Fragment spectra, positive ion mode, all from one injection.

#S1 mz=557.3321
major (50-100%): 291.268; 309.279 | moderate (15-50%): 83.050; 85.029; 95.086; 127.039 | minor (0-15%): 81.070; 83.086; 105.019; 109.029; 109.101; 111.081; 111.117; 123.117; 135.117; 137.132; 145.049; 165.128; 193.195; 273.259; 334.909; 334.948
The ion is C29H49O10+. Likely class: Prenol lipids. Eluted at 5.7 min.
Fragment ions: 81.070 = C6H9+; 83.050 = C5H7O+; 83.086 = C6H11+; 85.029 = C4H5O2+; 95.086 = C7H11+; 105.019 = C3H5O4+; 109.029 = C6H5O2+; 109.101 = C8H13+; 111.081 = C7H11O+; 111.117 = C8H15+; 123.117 = C9H15+; 127.039 = C6H7O3+; 135.117 = C10H15+; 137.132 = C10H17+; 145.049 = C6H9O4+; 165.128 = C11H17O+; 193.195 = C14H25+; 273.259 = C20H33+; 291.268 = C20H35O+; 309.279 = C20H37O2+

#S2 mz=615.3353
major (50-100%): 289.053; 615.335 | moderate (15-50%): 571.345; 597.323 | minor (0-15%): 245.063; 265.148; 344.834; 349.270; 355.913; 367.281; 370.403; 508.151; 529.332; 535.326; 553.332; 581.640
Ion C29H52NaO12+, likely [M+Na]+ of C29H52O12; structure open. Eluted at 5.7 min.
Fragment ions: 245.063 = C8H14NaO7+; 289.053 = C9H14NaO9+; 349.270 = C20H38NaO3+; 367.281 = C20H40NaO4+; 529.332 = C26H50NaO9+ (loss of C3H2O3); 535.326 = C28H48NaO8+ (loss of CH4O4); 553.332 = C28H50NaO9+ (loss of CH2O3); 571.345 = C28H52NaO10+ (loss of CO2); 597.323 = C29H50NaO11+ (loss of H2O); 615.335 = C29H52NaO12+ (precursor)

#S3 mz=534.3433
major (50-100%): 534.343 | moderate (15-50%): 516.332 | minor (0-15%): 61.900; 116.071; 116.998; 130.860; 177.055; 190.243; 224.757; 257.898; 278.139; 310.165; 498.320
The ion is C30H48NO7+. Eluted at 5.8 min.
Fragment ions: 116.071 = C5H10NO2+; 177.055 = C10H9O3+; 278.139 = C15H20NO4+; 310.165 = C16H24NO5+; 498.320 = C30H44NO5+ (loss of 2 H2O); 516.332 = C30H46NO6+ (loss of H2O); 534.343 = C30H48NO7+ (precursor)

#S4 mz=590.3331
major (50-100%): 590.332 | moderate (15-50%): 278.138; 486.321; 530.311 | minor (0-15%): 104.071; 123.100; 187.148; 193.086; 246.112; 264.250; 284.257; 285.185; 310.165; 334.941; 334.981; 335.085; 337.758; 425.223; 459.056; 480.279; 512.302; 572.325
The ion is C32H48NO9+. Eluted at 5.9 min.
Fragment ions: 104.071 = C4H10NO2+; 187.148 = C14H19+; 193.086 = C11H13O3+; 246.112 = C14H16NO3+; 278.138 = C15H20NO4+; 284.257 = C17H34NO2+; 285.185 = C19H25O2+; 310.165 = C16H24NO5+; 486.321 = C29H44NO5+ (loss of C3H4O4); 512.302 = C30H42NO6+ (loss of C2H6O3); 530.311 = C30H44NO7+ (loss of C2H4O2); 590.332 = C32H48NO9+ (precursor)

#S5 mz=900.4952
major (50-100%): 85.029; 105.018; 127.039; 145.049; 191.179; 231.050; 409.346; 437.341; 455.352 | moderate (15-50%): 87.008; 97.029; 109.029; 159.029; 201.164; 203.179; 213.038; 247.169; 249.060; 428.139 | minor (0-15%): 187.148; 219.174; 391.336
Ion C45H74NO17+, likely [M+NH4]+ of C45H70O17; structure open. Eluted at 6.2 min.
Fragment ions: 85.029 = C4H5O2+; 87.008 = C3H3O3+; 97.029 = C5H5O2+; 105.018 = C3H5O4+; 109.029 = C6H5O2+; 127.039 = C6H7O3+; 145.049 = C6H9O4+; 159.029 = C6H7O5+; 187.148 = C14H19+; 191.179 = C14H23+; 201.164 = C15H21+; 203.179 = C15H23+; 213.038 = C9H9O6+; 219.174 = C15H23O+; 231.050 = C9H11O7+; 247.169 = C16H23O2+; 249.060 = C9H13O8+; 391.336 = C29H43+; 409.346 = C29H45O+; 428.139 = C15H26NO13+; 437.341 = C30H45O2+; 455.352 = C30H47O3+

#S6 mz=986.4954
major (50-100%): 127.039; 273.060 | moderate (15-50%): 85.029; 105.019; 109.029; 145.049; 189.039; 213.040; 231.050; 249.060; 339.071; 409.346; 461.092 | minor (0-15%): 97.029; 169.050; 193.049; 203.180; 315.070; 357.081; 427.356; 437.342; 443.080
Ion C48H76NO20+, likely [M+NH4]+ of C48H72O20; structure open. Likely class: Prenol lipids. Eluted at 6.2 min.
Fragment ions: 85.029 = C4H5O2+; 97.029 = C5H5O2+; 105.019 = C3H5O4+; 109.029 = C6H5O2+; 127.039 = C6H7O3+; 145.049 = C6H9O4+; 169.050 = C8H9O4+; 189.039 = C7H9O6+; 193.049 = C10H9O4+; 203.180 = C15H23+; 213.040 = C9H9O6+; 231.050 = C9H11O7+; 249.060 = C9H13O8+; 273.060 = C11H13O8+; 315.070 = C13H15O9+; 339.071 = C15H15O9+; 357.081 = C15H17O10+; 409.346 = C29H45O+; 427.356 = C29H47O2+; 437.342 = C30H45O2+; 443.080 = C18H19O13+; 461.092 = C18H21O14+

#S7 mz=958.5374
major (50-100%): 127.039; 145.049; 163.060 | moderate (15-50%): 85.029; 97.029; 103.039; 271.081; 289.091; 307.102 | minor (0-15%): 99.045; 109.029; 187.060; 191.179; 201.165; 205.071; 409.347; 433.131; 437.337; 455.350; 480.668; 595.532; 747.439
Ion C48H80NO18+, likely [M+NH4]+ of C48H76O18; structure open. Eluted at 6.3 min.
Fragment ions: 85.029 = C4H5O2+; 97.029 = C5H5O2+; 99.045 = C5H7O2+; 103.039 = C4H7O3+; 109.029 = C6H5O2+; 127.039 = C6H7O3+; 145.049 = C6H9O4+; 163.060 = C6H11O5+; 187.060 = C8H11O5+; 191.179 = C14H23+; 205.071 = C8H13O6+; 271.081 = C12H15O7+; 289.091 = C12H17O8+; 307.102 = C12H19O9+; 409.347 = C29H45O+; 433.131 = C28H19NO4+•; 747.439 = C34H67O17+

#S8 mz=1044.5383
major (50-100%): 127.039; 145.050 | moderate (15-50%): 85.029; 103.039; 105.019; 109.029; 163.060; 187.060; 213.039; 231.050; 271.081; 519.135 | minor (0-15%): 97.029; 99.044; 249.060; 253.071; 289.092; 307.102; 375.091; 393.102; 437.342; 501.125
Ion C51H82NO21+, likely [M+NH4]+ of C51H78O21; structure open. Eluted at 6.3 min.
Fragment ions: 85.029 = C4H5O2+; 97.029 = C5H5O2+; 99.044 = C5H7O2+; 103.039 = C4H7O3+; 105.019 = C3H5O4+; 109.029 = C6H5O2+; 127.039 = C6H7O3+; 145.050 = C6H9O4+; 163.060 = C6H11O5+; 187.060 = C8H11O5+; 213.039 = C9H9O6+; 231.050 = C9H11O7+; 249.060 = C9H13O8+; 253.071 = C12H13O6+; 271.081 = C12H15O7+; 289.092 = C12H17O8+; 307.102 = C12H19O9+; 375.091 = C15H19O11+; 393.102 = C15H21O12+; 437.342 = C30H45O2+; 501.125 = C21H25O14+; 519.135 = C21H27O15+

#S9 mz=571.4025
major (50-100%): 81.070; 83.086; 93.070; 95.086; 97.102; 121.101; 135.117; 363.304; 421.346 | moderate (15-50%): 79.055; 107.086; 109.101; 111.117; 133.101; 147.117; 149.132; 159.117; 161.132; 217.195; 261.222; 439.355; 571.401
The ion is C35H55O6+. Eluted at 6.7 min.
Fragment ions: 79.055 = C6H7+; 81.070 = C6H9+; 83.086 = C6H11+; 93.070 = C7H9+; 95.086 = C7H11+; 97.102 = C7H13+; 107.086 = C8H11+; 109.101 = C8H13+; 111.117 = C8H15+; 121.101 = C9H13+; 133.101 = C10H13+; 135.117 = C10H15+; 147.117 = C11H15+; 149.132 = C11H17+; 159.117 = C12H15+; 161.132 = C12H17+; 217.195 = C16H25+; 261.222 = C18H29O+; 363.304 = C27H39+; 421.346 = C30H45O+ (loss of C5H10O5); 571.401 = C35H55O6+ (precursor)

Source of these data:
Organism or sample type: Salvia verticillata
Instrument: Orbitrap Fusion
This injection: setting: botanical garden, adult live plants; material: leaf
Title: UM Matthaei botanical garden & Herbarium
